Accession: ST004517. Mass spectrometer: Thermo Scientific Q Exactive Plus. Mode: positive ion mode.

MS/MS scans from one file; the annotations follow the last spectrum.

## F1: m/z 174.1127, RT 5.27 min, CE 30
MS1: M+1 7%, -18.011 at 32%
55.9693(0.02); 55.9946(0.02); 57.0705(0.34) (C4H9+); 60.0301(0.03); 72.0448(0.14) (C3H6NO+); 85.0649(0.40) (C5H9O+ (C3H7NO2 lost)); 87.0445(0.04); 88.0214(0.04); 90.0550(1.00) (C3H8NO2+ (C5H8O lost)); 111.0469(0.02); 114.0911(0.06) (C6H12NO+ (C2H4O2 lost)); 118.0650(0.06); 132.0807(0.33); 144.0809(0.05); 145.0888(0.07); 153.0137(0.02); 156.1020(0.17) (C8H14NO2+ (H2O lost)); 157.1011(0.02); 159.1043(0.07)
## F2: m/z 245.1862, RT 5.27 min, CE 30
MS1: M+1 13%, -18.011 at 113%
69.0703(0.06) (C5H9+); 70.0654(0.01); 84.0809(0.01); 85.0286(0.05) (C4H5O2+); 86.0965(1.00) (C5H12N+); 87.0997(0.02); 132.1017(0.03); 245.1863(0.05) (precursor)
## F3: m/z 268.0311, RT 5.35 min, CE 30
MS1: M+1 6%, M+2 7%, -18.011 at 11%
56.0656(0.03); 57.0706(0.05) (C4H9+); 73.0289(0.06) (C3H5O2+); 74.0063(0.23) (C2H4NS+); 84.0447(0.04) (C4H6NO+); 87.0441(0.06) (C4H7O2+); 88.0216(0.04) (C3H6NS+); 89.0596(0.08) (C4H9O2+); 102.9844(0.03); 103.0389(0.18) (C4H7O3+); 104.0424(0.09); 116.0164(0.15) (C4H6NOS+); 118.9617(0.03); 120.0115(0.04); 120.9953(0.12) (C3H5O3S+); 122.1587(0.03); 130.0502(0.04); 134.0962(0.06); 136.9723(0.04) (C3H5O2S2+); 143.0334(0.03); 153.0658(0.05); 162.0219(1.00) (C5H8NO3S+); 162.8103(0.04); 178.0871(0.05); 180.0140(0.07) (C5H10NO2S2+ (C3H4O3 lost)); 205.0970(0.10); 209.1284(0.08); 222.0254(0.20) (C7H12NO3S2+ (CH2O2 lost)); 223.1548(0.05); 226.0192(0.04) (C6H12NO4S2+ (C2H2O lost))
## F4: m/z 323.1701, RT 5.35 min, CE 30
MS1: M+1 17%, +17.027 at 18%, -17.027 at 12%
59.0497(0.09) (C3H7O+); 70.0655(0.03); 72.0812(0.05); 81.0339(0.03); 86.0967(0.03); 87.0442(0.33) (C4H7O2+); 88.0403(0.02); 89.0598(0.39) (C4H9O2+); 96.0282(0.03); 103.0389(1.00) (C4H7O3+); 103.0752(0.04) (C5H11O2+); 121.0860(0.03); 130.0503(0.05); 131.0700(0.07) (C6H11O3+); 133.0857(0.19); 147.0653(0.19) (C6H11O4+); 162.0220(0.03); 164.1069(0.10); 175.0968(0.04); 177.1119(0.03); 191.0910(0.07) (C8H15O5+); 296.1230(0.03); 306.1358(0.03)
## F5: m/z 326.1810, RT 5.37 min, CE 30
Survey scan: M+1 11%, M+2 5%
68.9730(0.02); 87.0443(0.03); 89.0598(1.00) (C4H9O2+); 98.9841(0.25); 107.0704(0.03); 130.0862(0.02); 133.0859(0.52); 174.9924(0.05); 177.1121(0.13) (C8H17O4+); 221.1386(0.02); 239.1488(0.03); 251.0004(0.03); 280.1652(0.01); 283.1752(0.02)

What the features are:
F1 (174.1127): Ion C8H16NO3+, likely [M+H]+ of C8H15NO3; structure open. Class: Carboxylic acids and derivatives.
F2 (245.1862): The ion is C12H25N2O3+. Class: Carboxylic acids and derivatives.
F3 (268.0311): Ion formula probably C8H14NO5S2+. Class: Carboxylic acids and derivatives.
F4 (323.1701): The ion is C14H27O8+.
Possible structures for C14H26O8 [M+H]+ (probability): 0.43 1,4,7,10,13,16,19-heptaoxacyclohenicosan-2-one, O=C1COCCOCCOCCOCCOCCOCCO1 | 0.57 other
F5 (326.1810): The ion is C13H28NO8+.
